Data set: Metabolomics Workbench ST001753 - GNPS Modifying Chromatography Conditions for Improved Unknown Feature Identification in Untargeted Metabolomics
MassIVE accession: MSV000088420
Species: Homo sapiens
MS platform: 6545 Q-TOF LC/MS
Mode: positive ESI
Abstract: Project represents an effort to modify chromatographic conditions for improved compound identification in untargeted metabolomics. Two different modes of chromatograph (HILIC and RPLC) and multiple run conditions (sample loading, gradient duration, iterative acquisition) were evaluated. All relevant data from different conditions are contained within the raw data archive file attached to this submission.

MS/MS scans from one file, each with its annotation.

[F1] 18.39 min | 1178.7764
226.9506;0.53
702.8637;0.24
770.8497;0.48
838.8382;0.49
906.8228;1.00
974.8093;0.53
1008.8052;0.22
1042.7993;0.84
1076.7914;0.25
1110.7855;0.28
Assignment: Unknown.

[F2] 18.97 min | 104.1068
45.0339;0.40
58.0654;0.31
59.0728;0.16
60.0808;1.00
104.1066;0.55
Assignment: C5H14NO, seen as [M]+; assigned to Choline, C[N+](C)(C)CCO. Likely class: Organonitrogen compounds. Estimated probability 0.96.
Possible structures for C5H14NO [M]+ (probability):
- Choline, C[N+](C)(C)CCO (0.96)
- other (0.04)
Assigned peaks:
- m/z 104.1066 C5H14NO+ precursor
- m/z 60.0808 C3H10N+ protonated trimethylamine
- m/z 58.0654 C3H8N+ dimethyliminium
- m/z 45.0339 C2H5O+ (C3H9N lost)

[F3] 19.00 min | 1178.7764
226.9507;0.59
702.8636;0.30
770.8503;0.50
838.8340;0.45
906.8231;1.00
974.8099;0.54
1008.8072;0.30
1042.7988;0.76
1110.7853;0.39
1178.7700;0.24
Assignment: Unknown.

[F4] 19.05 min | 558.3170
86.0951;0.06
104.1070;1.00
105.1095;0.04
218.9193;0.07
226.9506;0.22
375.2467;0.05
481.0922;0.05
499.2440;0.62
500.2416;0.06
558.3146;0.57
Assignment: Ion C26H50NNaO8P+, likely [M+Na]+ of C26H50NO8P; structure open. Likely class: Glycerophospholipids. Estimated probability 0.94.
Assigned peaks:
- m/z 558.3146 C26H50NNaO8P+ precursor
- m/z 500.2416 C22H40NNaO8P+ (C4H10 lost)
- m/z 499.2440 C23H41NaO8P+ (C3H9N lost)
- m/z 104.1070 C5H14NO+
- m/z 86.0951 C5H12N+

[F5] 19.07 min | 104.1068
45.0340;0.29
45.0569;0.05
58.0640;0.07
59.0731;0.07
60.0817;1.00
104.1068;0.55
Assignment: Composition C5H14NO+; not identified further. Likely class: Organonitrogen compounds. Estimated probability 1.00.
Assigned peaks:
- m/z 104.1068 C5H14NO+ precursor
- m/z 60.0817 C3H10N+ (C2H4O lost)
- m/z 58.0640 C3H8N+ (C2H6O lost)
- m/z 45.0340 C2H5O+ (C3H9N lost)

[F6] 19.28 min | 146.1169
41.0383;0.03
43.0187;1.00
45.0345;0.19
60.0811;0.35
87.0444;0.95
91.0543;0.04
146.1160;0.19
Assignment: C7H16NO2, seen as [M]+. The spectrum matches Deoxycarnitine, C[N+](C)(C)CCCC(=O)O (MSI level 2). Alternative with the same formula: Acetylcholine (CC(=O)OCC[N+](C)(C)C). Class: Fatty Acyls.
Assigned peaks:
- m/z 146.1160 C7H16NO2+ precursor
- m/z 87.0444 C4H7O2+ (C3H9N lost)
- m/z 60.0811 C3H10N+ (C4H6O2 lost)
- m/z 45.0345 C2H5O+ (C5H11NO lost)
- m/z 43.0187 C2H3O+ (C5H13NO lost)
- m/z 41.0383 C3H5+ (C4H11NO2 lost)

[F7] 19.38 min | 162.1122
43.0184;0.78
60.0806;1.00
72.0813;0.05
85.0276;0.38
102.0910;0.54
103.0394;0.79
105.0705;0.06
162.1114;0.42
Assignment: Composition C7H16NO3+; not identified further. Likely class: Organonitrogen compounds. Estimated probability 1.00.
Assigned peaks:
- m/z 162.1114 C7H16NO3+ precursor
- m/z 103.0394 C4H7O3+ (C3H9N lost)
- m/z 102.0910 C5H12NO+ (C2H4O2 lost)
- m/z 85.0276 C4H5O2+ (C3H11NO lost)
- m/z 72.0813 C4H10N+ (C3H6O3 lost)
- m/z 60.0806 C3H10N+ (C4H6O3 lost)
- m/z 43.0184 C2H3O+ (C5H13NO2 lost)

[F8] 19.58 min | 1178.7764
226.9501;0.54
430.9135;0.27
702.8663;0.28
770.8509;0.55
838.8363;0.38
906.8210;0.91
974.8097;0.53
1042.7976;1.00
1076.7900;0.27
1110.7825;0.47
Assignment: Unknown.

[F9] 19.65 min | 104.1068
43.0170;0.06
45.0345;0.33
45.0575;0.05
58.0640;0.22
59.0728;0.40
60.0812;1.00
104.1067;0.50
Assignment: Putatively Choline (C5H14NO, [M]+): C[N+](C)(C)CCO. (Organonitrogen compounds).
Assigned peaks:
- m/z 104.1067 C5H14NO+ precursor
- m/z 60.0812 C3H10N+ protonated trimethylamine
- m/z 58.0640 C3H8N+ dimethyliminium
- m/z 45.0345 C2H5O+ (C3H9N lost)

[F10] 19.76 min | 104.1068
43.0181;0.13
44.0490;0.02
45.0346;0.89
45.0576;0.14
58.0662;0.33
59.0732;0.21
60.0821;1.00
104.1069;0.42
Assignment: [M]+, C5H14NO, C[N+](C)(C)CCO, Choline [level 2]. Compound class: Organic nitrogen compounds / Organonitrogen compounds.
Assigned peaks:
- m/z 104.1069 C5H14NO+ precursor
- m/z 60.0821 C3H10N+ protonated trimethylamine
- m/z 58.0662 C3H8N+ dimethyliminium
- m/z 45.0346 C2H5O+ (C3H9N lost)
- m/z 44.0490 C2H6N+ (C3H8O lost)

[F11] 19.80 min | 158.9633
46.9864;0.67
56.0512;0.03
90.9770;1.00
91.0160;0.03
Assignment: Unassigned.

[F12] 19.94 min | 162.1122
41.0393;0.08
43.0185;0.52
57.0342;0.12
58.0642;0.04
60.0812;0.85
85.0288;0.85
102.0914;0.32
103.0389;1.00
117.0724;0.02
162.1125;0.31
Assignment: Composition C7H16NO3+; not identified further. Likely class: Organonitrogen compounds. Estimated probability 1.00.
Assigned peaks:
- m/z 162.1125 C7H16NO3+ precursor
- m/z 103.0389 C4H7O3+ (C3H9N lost)
- m/z 102.0914 C5H12NO+ (C2H4O2 lost)
- m/z 85.0288 C4H5O2+ (C3H11NO lost)
- m/z 60.0812 C3H10N+ (C4H6O3 lost)
- m/z 57.0342 C3H5O+ (C4H11NO2 lost)
- m/z 43.0185 C2H3O+ (C5H13NO2 lost)
- m/z 41.0393 C3H5+ (C4H11NO3 lost)

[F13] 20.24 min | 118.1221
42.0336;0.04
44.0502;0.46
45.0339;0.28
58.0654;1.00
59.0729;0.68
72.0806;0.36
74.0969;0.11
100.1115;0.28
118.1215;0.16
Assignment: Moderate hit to N,N-Diethylethanolamine, CCN(CC)CCO; C6H15NO as [M+H]+. The formula is firmer than the structure. Belongs to Organonitrogen compounds.
Assigned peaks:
- m/z 118.1215 C6H16NO+ precursor
- m/z 100.1115 C6H14N+ (H2O lost)
- m/z 74.0969 C4H12N+ (C2H4O lost)
- m/z 72.0806 C4H10N+ (C2H6O lost)
- m/z 58.0654 C3H8N+ (C3H8O lost)
- m/z 45.0339 C2H5O+ (C4H11N lost)
- m/z 44.0502 C2H6N+ (C4H10O lost)

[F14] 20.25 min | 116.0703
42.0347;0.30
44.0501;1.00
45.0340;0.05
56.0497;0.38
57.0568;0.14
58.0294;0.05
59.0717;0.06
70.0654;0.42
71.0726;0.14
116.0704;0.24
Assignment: Composition C5H10NO2+; not identified further. Estimated probability 1.00.
Assigned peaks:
- m/z 116.0704 C5H10NO2+ precursor
- m/z 70.0654 C4H8N+ (CH2O2 lost)
- m/z 58.0294 C2H4NO+ (C3H6O lost)
- m/z 56.0497 C3H6N+ (C2H4O2 lost)
- m/z 45.0340 C2H5O+ (C3H5NO lost)
- m/z 44.0501 C2H6N+ (C3H4O2 lost)
- m/z 42.0347 C2H4N+ (C3H6O2 lost)

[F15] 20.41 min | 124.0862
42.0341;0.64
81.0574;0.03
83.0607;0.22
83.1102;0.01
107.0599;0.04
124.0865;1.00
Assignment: Composition C6H10N3+; not identified further. Estimated probability 1.00.
Assigned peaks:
- m/z 124.0865 C6H10N3+ precursor
- m/z 107.0599 C6H7N2+ (NH3 lost)
- m/z 83.0607 C4H7N2+ (C2H3N lost)
- m/z 42.0341 C2H4N+ (C4H6N2 lost)

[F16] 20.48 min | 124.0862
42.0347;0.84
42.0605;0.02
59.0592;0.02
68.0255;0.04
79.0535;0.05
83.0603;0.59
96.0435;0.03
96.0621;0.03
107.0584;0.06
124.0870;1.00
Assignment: Composition C6H10N3+; not identified further. Estimated probability 1.00.
Assigned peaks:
- m/z 124.0870 C6H10N3+ precursor
- m/z 83.0603 C4H7N2+ (C2H3N lost)
- m/z 42.0347 C2H4N+ (C4H6N2 lost)

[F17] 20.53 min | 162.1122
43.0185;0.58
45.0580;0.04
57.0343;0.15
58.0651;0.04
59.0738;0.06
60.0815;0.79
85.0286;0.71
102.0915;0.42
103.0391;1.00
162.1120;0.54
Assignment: Composition C7H16NO3+; not identified further. Likely class: Organonitrogen compounds. Estimated probability 1.00.
Assigned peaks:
- m/z 162.1120 C7H16NO3+ precursor
- m/z 103.0391 C4H7O3+ (C3H9N lost)
- m/z 102.0915 C5H12NO+ (C2H4O2 lost)
- m/z 85.0286 C4H5O2+ (C3H11NO lost)
- m/z 60.0815 C3H10N+ (C4H6O3 lost)
- m/z 57.0343 C3H5O+ (C4H11NO2 lost)
- m/z 43.0185 C2H3O+ (C5H13NO2 lost)

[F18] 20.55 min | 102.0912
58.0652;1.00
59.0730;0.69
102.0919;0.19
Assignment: Composition C5H12NO+; not identified further. Possibly formed in the source. Estimated probability 0.99.
Assigned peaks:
- m/z 102.0919 C5H12NO+ precursor
- m/z 58.0652 C3H8N+ (C2H4O lost)

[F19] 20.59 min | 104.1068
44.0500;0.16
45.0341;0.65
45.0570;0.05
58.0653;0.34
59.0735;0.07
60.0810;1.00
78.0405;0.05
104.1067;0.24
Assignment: C5H14NO, seen as [M]+. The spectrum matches Choline, C[N+](C)(C)CCO (MSI level 2). Class: Organic nitrogen compounds > Organonitrogen compounds.
Assigned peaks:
- m/z 104.1067 C5H14NO+ precursor
- m/z 60.0810 C3H10N+ protonated trimethylamine
- m/z 58.0653 C3H8N+ dimethyliminium
- m/z 45.0341 C2H5O+ (C3H9N lost)
- m/z 44.0500 C2H6N+ (C3H8O lost)

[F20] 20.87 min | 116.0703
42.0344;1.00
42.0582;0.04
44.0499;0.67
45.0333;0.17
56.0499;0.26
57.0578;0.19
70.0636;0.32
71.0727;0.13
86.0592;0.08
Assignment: Composition C5H10NO2+; not identified further. Estimated probability 1.00.
Assigned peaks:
- m/z 86.0592 C4H8NO+ (CH2O lost)
- m/z 70.0636 C4H8N+ (CH2O2 lost)
- m/z 56.0499 C3H6N+ (C2H4O2 lost)
- m/z 45.0333 C2H5O+ (C3H5NO lost)
- m/z 44.0499 C2H6N+ (C3H4O2 lost)
- m/z 42.0344 C2H4N+ (C3H6O2 lost)

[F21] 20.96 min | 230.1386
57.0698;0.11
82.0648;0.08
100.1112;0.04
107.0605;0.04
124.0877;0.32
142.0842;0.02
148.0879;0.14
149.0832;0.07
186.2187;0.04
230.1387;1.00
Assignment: Composition C12H16N5+; not identified further. Likely class: Diazines. Estimated probability 0.94.
Assigned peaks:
- m/z 230.1387 C12H16N5+ precursor
- m/z 149.0832 C7H9N4+ (C5H7N lost)
- m/z 148.0879 C8H10N3+ (C4H6N2 lost)
- m/z 124.0877 C6H10N3+ (C6H6N2 lost)
- m/z 107.0605 C6H7N2+ (C6H9N3 lost)
- m/z 82.0648 C5H8N+ (C7H8N4 lost)
- m/z 57.0698 C4H9+ (C8H7N5 lost)

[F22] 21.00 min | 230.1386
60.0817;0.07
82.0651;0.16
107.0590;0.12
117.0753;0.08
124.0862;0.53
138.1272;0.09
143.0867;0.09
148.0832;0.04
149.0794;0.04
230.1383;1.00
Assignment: Composition C12H16N5+; not identified further. Likely class: Diazines. Estimated probability 0.94.
Assigned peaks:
- m/z 230.1383 C12H16N5+ precursor
- m/z 124.0862 C6H10N3+ (C6H6N2 lost)
- m/z 107.0590 C6H7N2+ (C6H9N3 lost)
- m/z 82.0651 C5H8N+ (C7H8N4 lost)
- m/z 60.0817 C3H10N+ (C9H6N4 lost)

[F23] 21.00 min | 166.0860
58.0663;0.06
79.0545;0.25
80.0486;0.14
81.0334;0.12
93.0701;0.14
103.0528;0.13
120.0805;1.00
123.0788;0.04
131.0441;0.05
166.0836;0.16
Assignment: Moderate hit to Phenylalanine, NC(Cc1ccccc1)C(=O)O; C9H11NO2 as [M+H]+. The formula is firmer than the structure. Compound class: Organic acids and derivatives > Carboxylic acids and derivatives.
Assigned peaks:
- m/z 120.0805 C8H10N+ (CH2O2 lost)
- m/z 103.0528 C8H7+ (CH5NO2 lost)
- m/z 93.0701 C7H9+ (C2H3NO2 lost)
- m/z 79.0545 C6H7+ (C3H5NO2 lost)

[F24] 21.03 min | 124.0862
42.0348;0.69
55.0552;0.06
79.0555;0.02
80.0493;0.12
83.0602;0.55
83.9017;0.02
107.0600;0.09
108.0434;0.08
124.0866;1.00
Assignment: Composition C6H10N3+; not identified further. Estimated probability 1.00.
Assigned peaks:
- m/z 124.0866 C6H10N3+ precursor
- m/z 107.0600 C6H7N2+ (NH3 lost)
- m/z 83.0602 C4H7N2+ (C2H3N lost)
- m/z 80.0493 C5H6N+ (CH4N2 lost)
- m/z 55.0552 C4H7+ (C2H3N3 lost)
- m/z 42.0348 C2H4N+ (C4H6N2 lost)

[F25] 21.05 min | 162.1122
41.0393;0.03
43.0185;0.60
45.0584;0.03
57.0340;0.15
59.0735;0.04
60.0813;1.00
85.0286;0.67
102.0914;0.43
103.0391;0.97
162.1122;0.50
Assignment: Composition C7H16NO3+; not identified further. Likely class: Organonitrogen compounds. Estimated probability 1.00.
Assigned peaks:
- m/z 162.1122 C7H16NO3+ precursor
- m/z 103.0391 C4H7O3+ (C3H9N lost)
- m/z 102.0914 C5H12NO+ (C2H4O2 lost)
- m/z 85.0286 C4H5O2+ (C3H11NO lost)
- m/z 60.0813 C3H10N+ (C4H6O3 lost)
- m/z 57.0340 C3H5O+ (C4H11NO2 lost)
- m/z 43.0185 C2H3O+ (C5H13NO2 lost)

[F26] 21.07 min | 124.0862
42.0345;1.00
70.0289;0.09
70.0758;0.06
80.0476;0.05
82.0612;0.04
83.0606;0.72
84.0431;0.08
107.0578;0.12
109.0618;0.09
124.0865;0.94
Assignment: Composition C6H10N3+; not identified further. Estimated probability 0.98.
Assigned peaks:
- m/z 124.0865 C6H10N3+ precursor
- m/z 83.0606 C4H7N2+ (C2H3N lost)
- m/z 42.0345 C2H4N+ (C4H6N2 lost)

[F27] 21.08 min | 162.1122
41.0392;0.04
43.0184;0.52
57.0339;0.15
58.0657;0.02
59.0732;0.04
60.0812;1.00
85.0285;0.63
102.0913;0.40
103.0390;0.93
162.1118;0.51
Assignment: Composition C7H16NO3+; not identified further. Likely class: Organonitrogen compounds. Estimated probability 1.00.
Assigned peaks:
- m/z 162.1118 C7H16NO3+ precursor
- m/z 103.0390 C4H7O3+ (C3H9N lost)
- m/z 102.0913 C5H12NO+ (C2H4O2 lost)
- m/z 85.0285 C4H5O2+ (C3H11NO lost)
- m/z 60.0812 C3H10N+ (C4H6O3 lost)
- m/z 57.0339 C3H5O+ (C4H11NO2 lost)
- m/z 43.0184 C2H3O+ (C5H13NO2 lost)

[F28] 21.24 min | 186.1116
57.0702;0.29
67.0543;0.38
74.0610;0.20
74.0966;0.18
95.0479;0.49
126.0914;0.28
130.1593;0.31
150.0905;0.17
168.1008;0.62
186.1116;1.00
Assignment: Composition C9H16NO3+; not identified further. Estimated probability 0.92.
Assigned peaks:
- m/z 186.1116 C9H16NO3+ precursor
- m/z 168.1008 C9H14NO2+ (H2O lost)
- m/z 150.0905 C9H12NO+ (2 H2O lost)
- m/z 126.0914 C7H12NO+ (C2H4O2 lost)
- m/z 95.0479 C6H7O+ (C3H9NO2 lost)
- m/z 74.0966 C4H12N+ (C5H4O3 lost)
- m/z 74.0610 C3H8NO+ (C6H8O2 lost)
- m/z 67.0543 C5H7+ (C4H9NO3 lost)
- m/z 57.0702 C4H9+ (C5H7NO3 lost)

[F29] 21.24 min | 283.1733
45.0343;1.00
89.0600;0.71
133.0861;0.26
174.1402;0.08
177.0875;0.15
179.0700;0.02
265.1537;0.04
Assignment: C12H26O7, seen as [M+H]+; assigned to Hexaethylene glycol, OCCOCCOCCOCCOCCOCCO. Likely class: Organooxygen compounds. Estimated probability 0.96.
Possible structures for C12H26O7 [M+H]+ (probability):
- Hexaethylene glycol, OCCOCCOCCOCCOCCOCCO (0.96)
- other (0.04)
Assigned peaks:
- m/z 133.0861 C6H13O3+ (C6H14O4 lost)
- m/z 89.0600 C4H9O2+ (C8H18O5 lost)
- m/z 45.0343 C2H5O+

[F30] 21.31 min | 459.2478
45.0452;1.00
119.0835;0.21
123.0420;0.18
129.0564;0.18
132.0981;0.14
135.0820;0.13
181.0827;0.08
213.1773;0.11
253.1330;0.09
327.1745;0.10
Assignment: No annotation.

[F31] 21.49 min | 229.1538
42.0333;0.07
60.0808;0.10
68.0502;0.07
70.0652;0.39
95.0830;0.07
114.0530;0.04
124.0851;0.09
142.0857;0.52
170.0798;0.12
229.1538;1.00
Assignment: Composition C11H21N2O3+; not identified further. Likely class: Carboxylic acids and derivatives. Estimated probability 0.99.
Possible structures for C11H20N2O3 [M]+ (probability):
- Tmap, CC(C(=O)N1CCCC1C(=O)[O-])[N+](C)(C)C (0.30)
- other (0.70)
Assigned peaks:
- m/z 229.1538 C11H21N2O3+ precursor
- m/z 170.0798 C8H12NO3+ (C3H9N lost)
- m/z 142.0857 C7H12NO2+ (C4H9NO lost)
- m/z 70.0652 C4H8N+ (C7H13NO3 lost)
- m/z 68.0502 C4H6N+ (C7H15NO3 lost)
- m/z 60.0808 C3H10N+ (C8H11NO3 lost)
- m/z 42.0333 C2H4N+ (C9H17NO3 lost)

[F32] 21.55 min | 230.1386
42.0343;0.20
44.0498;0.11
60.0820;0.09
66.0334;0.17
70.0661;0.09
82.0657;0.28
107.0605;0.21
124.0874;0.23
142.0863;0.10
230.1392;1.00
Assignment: Composition C12H16N5+; not identified further. Likely class: Diazines. Estimated probability 0.94.
Assigned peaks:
- m/z 230.1392 C12H16N5+ precursor
- m/z 124.0874 C6H10N3+ (C6H6N2 lost)
- m/z 107.0605 C6H7N2+ (C6H9N3 lost)
- m/z 82.0657 C5H8N+ (C7H8N4 lost)
- m/z 70.0661 C4H8N+ (C8H8N4 lost)
- m/z 66.0334 C4H4N+ (C8H12N4 lost)
- m/z 60.0820 C3H10N+ (C9H6N4 lost)
- m/z 44.0498 C2H6N+ (C10H10N4 lost)
- m/z 42.0343 C2H4N+ (C10H12N4 lost)

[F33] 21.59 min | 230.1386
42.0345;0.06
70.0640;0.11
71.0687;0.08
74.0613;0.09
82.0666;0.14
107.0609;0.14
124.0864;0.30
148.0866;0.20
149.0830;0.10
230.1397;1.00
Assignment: Composition C12H16N5+; not identified further. Likely class: Diazines. Estimated probability 0.94.
Assigned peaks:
- m/z 230.1397 C12H16N5+ precursor
- m/z 149.0830 C7H9N4+ (C5H7N lost)
- m/z 148.0866 C8H10N3+ (C4H6N2 lost)
- m/z 124.0864 C6H10N3+ (C6H6N2 lost)
- m/z 107.0609 C6H7N2+ (C6H9N3 lost)
- m/z 82.0666 C5H8N+ (C7H8N4 lost)
- m/z 70.0640 C4H8N+ (C8H8N4 lost)
- m/z 42.0345 C2H4N+ (C10H12N4 lost)

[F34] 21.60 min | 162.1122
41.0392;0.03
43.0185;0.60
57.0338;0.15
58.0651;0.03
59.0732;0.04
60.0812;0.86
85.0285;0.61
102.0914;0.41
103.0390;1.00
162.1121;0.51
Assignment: Composition C7H16NO3+; not identified further. Likely class: Organonitrogen compounds. Estimated probability 1.00.
Assigned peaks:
- m/z 162.1121 C7H16NO3+ precursor
- m/z 103.0390 C4H7O3+ (C3H9N lost)
- m/z 102.0914 C5H12NO+ (C2H4O2 lost)
- m/z 85.0285 C4H5O2+ (C3H11NO lost)
- m/z 60.0812 C3H10N+ (C4H6O3 lost)
- m/z 57.0338 C3H5O+ (C4H11NO2 lost)
- m/z 43.0185 C2H3O+ (C5H13NO2 lost)

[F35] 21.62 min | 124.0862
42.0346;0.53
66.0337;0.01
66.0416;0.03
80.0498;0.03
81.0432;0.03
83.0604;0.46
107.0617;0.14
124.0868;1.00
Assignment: Composition C6H10N3+; not identified further. Possibly formed in the source. Estimated probability 1.00.
Assigned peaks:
- m/z 124.0868 C6H10N3+ precursor
- m/z 107.0617 C6H7N2+ (NH3 lost)
- m/z 83.0604 C4H7N2+ (C2H3N lost)
- m/z 81.0432 C4H5N2+ (C2H5N lost)
- m/z 80.0498 C5H6N+ (CH4N2 lost)
- m/z 42.0346 C2H4N+ (C4H6N2 lost)

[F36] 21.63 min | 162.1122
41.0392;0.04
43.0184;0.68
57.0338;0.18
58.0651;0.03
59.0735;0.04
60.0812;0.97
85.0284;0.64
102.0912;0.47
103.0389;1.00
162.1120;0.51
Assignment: Composition C7H16NO3+; not identified further. Likely class: Organonitrogen compounds. Estimated probability 1.00.
Assigned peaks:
- m/z 162.1120 C7H16NO3+ precursor
- m/z 103.0389 C4H7O3+ (C3H9N lost)
- m/z 102.0912 C5H12NO+ (C2H4O2 lost)
- m/z 85.0284 C4H5O2+ (C3H11NO lost)
- m/z 60.0812 C3H10N+ (C4H6O3 lost)
- m/z 57.0338 C3H5O+ (C4H11NO2 lost)
- m/z 43.0184 C2H3O+ (C5H13NO2 lost)

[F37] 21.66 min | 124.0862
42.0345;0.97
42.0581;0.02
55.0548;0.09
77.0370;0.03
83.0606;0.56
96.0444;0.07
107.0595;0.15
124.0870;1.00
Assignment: Composition C6H10N3+; not identified further. Estimated probability 1.00.
Assigned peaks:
- m/z 124.0870 C6H10N3+ precursor
- m/z 107.0595 C6H7N2+ (NH3 lost)
- m/z 83.0606 C4H7N2+ (C2H3N lost)
- m/z 55.0548 C4H7+ (C2H3N3 lost)
- m/z 42.0345 C2H4N+ (C4H6N2 lost)

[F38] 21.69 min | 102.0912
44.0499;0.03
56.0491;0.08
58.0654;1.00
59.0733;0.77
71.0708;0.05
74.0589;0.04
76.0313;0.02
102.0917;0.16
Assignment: Composition C5H12NO+; not identified further. Likely class: Organonitrogen compounds. Estimated probability 0.97.
Assigned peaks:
- m/z 102.0917 C5H12NO+ precursor
- m/z 74.0589 C3H8NO+ (C2H4 lost)
- m/z 58.0654 C3H8N+ (C2H4O lost)
- m/z 56.0491 C3H6N+ (C2H6O lost)
